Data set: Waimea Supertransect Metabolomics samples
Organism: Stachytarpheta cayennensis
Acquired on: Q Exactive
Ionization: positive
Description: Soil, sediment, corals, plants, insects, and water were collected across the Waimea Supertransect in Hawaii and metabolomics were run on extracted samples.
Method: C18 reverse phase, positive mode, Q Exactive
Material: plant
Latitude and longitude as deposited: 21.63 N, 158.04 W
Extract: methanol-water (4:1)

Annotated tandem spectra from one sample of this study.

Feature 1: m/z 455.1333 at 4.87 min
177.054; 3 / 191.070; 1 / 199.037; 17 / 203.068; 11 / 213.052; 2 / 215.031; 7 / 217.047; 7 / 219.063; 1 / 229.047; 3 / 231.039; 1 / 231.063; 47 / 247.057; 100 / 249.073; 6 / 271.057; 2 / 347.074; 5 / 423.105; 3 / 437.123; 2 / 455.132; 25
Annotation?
Likely formula C22H24O9 ([M+Na]+, ion C22H24NaO9+). Confidence 0.99.

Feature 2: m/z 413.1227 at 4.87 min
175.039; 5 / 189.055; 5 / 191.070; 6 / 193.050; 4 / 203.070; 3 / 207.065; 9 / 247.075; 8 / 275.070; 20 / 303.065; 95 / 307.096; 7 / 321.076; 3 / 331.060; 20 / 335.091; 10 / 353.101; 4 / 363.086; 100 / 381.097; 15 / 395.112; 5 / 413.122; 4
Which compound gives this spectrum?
Composition C22H21O8+; not identified further. Confidence 0.98.

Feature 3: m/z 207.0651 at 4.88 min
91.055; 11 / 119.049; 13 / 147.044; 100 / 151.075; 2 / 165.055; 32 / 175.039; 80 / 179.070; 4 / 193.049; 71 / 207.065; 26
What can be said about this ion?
Composition C11H11O4+; not identified further. Confidence 1.00.

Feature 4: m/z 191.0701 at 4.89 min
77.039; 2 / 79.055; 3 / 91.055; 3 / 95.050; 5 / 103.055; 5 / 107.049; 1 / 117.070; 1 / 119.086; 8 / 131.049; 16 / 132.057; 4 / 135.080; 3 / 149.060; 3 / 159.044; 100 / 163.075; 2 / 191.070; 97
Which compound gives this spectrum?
Composition C11H11O3+; not identified further. Confidence 1.00.

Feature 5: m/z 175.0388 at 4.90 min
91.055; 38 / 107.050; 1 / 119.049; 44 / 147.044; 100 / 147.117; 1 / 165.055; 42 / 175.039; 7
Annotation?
Composition C10H7O3+; not identified further. Confidence 1.00.

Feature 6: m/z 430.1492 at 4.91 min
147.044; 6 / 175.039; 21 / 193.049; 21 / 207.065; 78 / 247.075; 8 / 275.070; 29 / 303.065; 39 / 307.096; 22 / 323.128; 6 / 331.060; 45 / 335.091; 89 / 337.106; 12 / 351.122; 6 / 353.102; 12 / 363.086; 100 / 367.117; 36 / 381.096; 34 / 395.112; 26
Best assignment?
Composition C22H24NO8+; not identified further. Confidence 0.95.

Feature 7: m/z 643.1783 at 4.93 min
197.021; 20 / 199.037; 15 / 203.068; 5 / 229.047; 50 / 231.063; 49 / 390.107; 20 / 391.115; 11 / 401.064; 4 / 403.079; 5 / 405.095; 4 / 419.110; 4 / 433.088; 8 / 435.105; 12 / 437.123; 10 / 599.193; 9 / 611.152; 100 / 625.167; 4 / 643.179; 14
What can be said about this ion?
Likely formula C33H32O12 ([M+Na]+, ion C33H32NaO12+). Confidence 0.91.

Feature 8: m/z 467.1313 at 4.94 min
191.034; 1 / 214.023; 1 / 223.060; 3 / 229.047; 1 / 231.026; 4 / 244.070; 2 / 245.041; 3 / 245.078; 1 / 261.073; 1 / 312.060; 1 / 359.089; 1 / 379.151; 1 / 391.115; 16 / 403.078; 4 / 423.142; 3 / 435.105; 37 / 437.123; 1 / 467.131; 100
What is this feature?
Likely formula C23H24O9 ([M+Na]+, ion C23H24NaO9+). Confidence 0.98.
